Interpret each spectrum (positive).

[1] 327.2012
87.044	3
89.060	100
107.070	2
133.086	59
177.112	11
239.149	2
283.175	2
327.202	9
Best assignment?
The ion is C14H31O8+. Confidence 1.00. Retention time: 3.3 min.
Fragment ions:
89.060: C4H9O2+
133.086: C6H13O3+ loss of C8H18O5
177.112: C8H17O4+ loss of C6H14O4
327.202: precursor

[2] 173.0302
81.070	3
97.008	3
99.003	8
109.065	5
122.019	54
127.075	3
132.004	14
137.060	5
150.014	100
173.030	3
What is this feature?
No confident match or formula. Retention time: 2.8 min.

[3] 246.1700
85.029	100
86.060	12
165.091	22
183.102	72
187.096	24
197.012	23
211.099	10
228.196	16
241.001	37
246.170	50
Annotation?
The ion is C12H24NO4+. Confidence 0.97. Retention time: 3.2 min.
Fragment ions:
85.029: C4H5O2+ loss of C8H19NO2
86.060: C4H8NO+ loss of C8H16O3
165.091: C10H13O2+ loss of C2H11NO2
183.102: C10H15O3+ loss of C2H9NO
187.096: C9H15O4+ loss of C3H9N
246.170: precursor

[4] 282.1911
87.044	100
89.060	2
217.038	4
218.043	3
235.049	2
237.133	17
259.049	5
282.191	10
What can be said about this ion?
Ion C12H28NO6+, likely [M+NH4]+ of C12H24O6; structure open. Likely class: Carboxylic acids and derivatives. Confidence 0.98. Retention time: 3.2 min.
Fragment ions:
87.044: C4H7O2+ loss of C8H21NO4
237.133: C10H21O6+ loss of C2H7N
282.191: precursor
Candidates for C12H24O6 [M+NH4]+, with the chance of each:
0.23 2-[2-[2-(2-ethoxyethoxy)ethoxy]ethoxy]ethyl acetate, CCOCCOCCOCCOCCOC(C)=O (in silico)
0.77 something else

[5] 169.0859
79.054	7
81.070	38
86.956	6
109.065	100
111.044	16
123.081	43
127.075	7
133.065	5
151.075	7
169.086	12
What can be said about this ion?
Ion C9H13O3+, likely [M+H]+ of C9H12O3; structure open. Confidence 0.82. Retention time: 2.8 min.
Fragment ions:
79.054: C6H7+ loss of C3H6O3
81.070: C6H9+ loss of C3H4O3
109.065: C7H9O+ loss of C2H4O2
111.044: C6H7O2+ loss of C3H6O
123.081: C8H11O+ loss of CH2O2
127.075: C7H11O2+ loss of C2H2O
133.065: C9H9O+ loss of 2 H2O
151.075: C9H11O2+ loss of H2O
169.086: precursor
Candidates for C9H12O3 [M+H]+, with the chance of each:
0.14 3-methyl-2-(3-oxobutyl)-2H-furan-5-one, CC(=O)CCC1OC(=O)C=C1C
0.14 3,5-dimethyl-5-(2-oxopropyl)furan-2-one, CC(=O)CC1(C)C=C(C)C(=O)O1
0.05 CC(=O)CCC1=C(C)COC1=O (in silico)
0.67 something else

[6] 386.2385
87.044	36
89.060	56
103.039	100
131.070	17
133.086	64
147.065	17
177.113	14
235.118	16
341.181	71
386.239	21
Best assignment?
Ion C16H36NO9+, likely [M+NH4]+ of C16H32O9; structure open. Confidence 0.97. Retention time: 3.3 min.
Fragment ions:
87.044: C4H7O2+
89.060: C4H9O2+
103.039: C4H7O3+
131.070: C6H11O3+
133.086: C6H13O3+
147.065: C6H11O4+
177.113: C8H17O4+
341.181: C14H29O9+ loss of C2H7N
386.239: precursor
Candidates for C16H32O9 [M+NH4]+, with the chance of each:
0.14 CCOC(=O)COCCOCCOCCOCCOCCOCCO
0.86 something else

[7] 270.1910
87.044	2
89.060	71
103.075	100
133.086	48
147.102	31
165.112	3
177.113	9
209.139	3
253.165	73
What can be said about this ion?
Best structure, with high confidence: 2,5,8,11,14-Pentaoxahexadecan-16-ol, COCCOCCOCCOCCOCCO (C11H24O6, [M+NH4]+). Likely class: Organooxygen compounds. Confidence 0.95. Retention time: 3.3 min.
Fragment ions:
89.060: C4H9O2+ loss of C7H19NO4
103.075: C5H11O2+ (piece *CCOCCOC)
133.086: C6H13O3+ loss of C5H15NO3
147.102: C7H15O3+ (piece *CCOCCOCCOC)
177.113: C8H17O4+ loss of C3H11NO2
253.165: C11H25O6+ loss of NH3
Candidates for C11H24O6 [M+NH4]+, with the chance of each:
0.95 2,5,8,11,14-Pentaoxahexadecan-16-ol, COCCOCCOCCOCCOCCO
0.05 something else

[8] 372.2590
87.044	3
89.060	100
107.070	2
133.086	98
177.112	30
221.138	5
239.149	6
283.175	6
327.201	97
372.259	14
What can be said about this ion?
Ion C16H38NO8+, likely [M+NH4]+ of C16H34O8; structure open. Likely class: Organooxygen compounds. Confidence 0.96. Retention time: 3.3 min.
Fragment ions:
89.060: C4H9O2+
133.086: C6H13O3+
177.112: C8H17O4+ loss of C8H21NO4
239.149: C10H23O6+ loss of C6H15NO2
283.175: C12H27O7+ loss of C4H11NO
327.201: C14H31O8+ loss of C2H7N
372.259: precursor
Candidates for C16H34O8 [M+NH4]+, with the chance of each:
0.20 CCOCCOCCOCCOCCOCCOCCOCCO
0.80 something else

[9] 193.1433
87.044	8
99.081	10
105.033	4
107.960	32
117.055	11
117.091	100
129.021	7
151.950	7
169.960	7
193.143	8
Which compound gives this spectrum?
Ion C9H21O4+, likely [M+H]+ of C9H20O4; structure open. Likely class: Organooxygen compounds. Confidence 0.95. Retention time: 3.3 min.
Fragment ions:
87.044: C4H7O2+ loss of C5H14O2
99.081: C6H11O+ loss of C3H10O3
117.091: C6H13O2+ loss of C3H8O2
193.143: precursor

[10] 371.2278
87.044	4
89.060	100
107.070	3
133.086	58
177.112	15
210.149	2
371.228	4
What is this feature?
The ion is C16H35O9+. Likely class: Organooxygen compounds. Confidence 0.99. Retention time: 3.5 min.
Fragment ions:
89.060: C4H9O2+
133.086: C6H13O3+
177.112: C8H17O4+ loss of C8H18O5
371.228: precursor

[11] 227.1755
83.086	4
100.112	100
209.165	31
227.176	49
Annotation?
The ion is C12H23N2O2+. Confidence 1.00. Retention time: 2.8 min.
Fragment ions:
83.086: C6H11+ loss of C6H12N2O2
100.112: C6H14N+ loss of C6H9NO2
209.165: C12H21N2O+ loss of H2O
227.176: precursor

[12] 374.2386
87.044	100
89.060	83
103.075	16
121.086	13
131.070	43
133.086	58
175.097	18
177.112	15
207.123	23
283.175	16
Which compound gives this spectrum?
Ion C15H36NO9+, likely [M+NH4]+ of C15H32O9; structure open. Likely class: Organooxygen compounds. Confidence 0.94. Retention time: 3.4 min.
Fragment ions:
87.044: C4H7O2+
89.060: C4H9O2+
103.075: C5H11O2+
121.086: C5H13O3+
131.070: C6H11O3+
133.086: C6H13O3+
175.097: C8H15O4+ loss of C7H21NO5
177.112: C8H17O4+ loss of C7H19NO5
283.175: C12H27O7+ loss of C3H9NO2
Candidates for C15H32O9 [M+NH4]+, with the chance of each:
0.16 OCCOCCOCCOCCOCCOCCOCC(O)CO
0.84 something else

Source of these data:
Acquired on: Q Exactive
Run type: blank
Title: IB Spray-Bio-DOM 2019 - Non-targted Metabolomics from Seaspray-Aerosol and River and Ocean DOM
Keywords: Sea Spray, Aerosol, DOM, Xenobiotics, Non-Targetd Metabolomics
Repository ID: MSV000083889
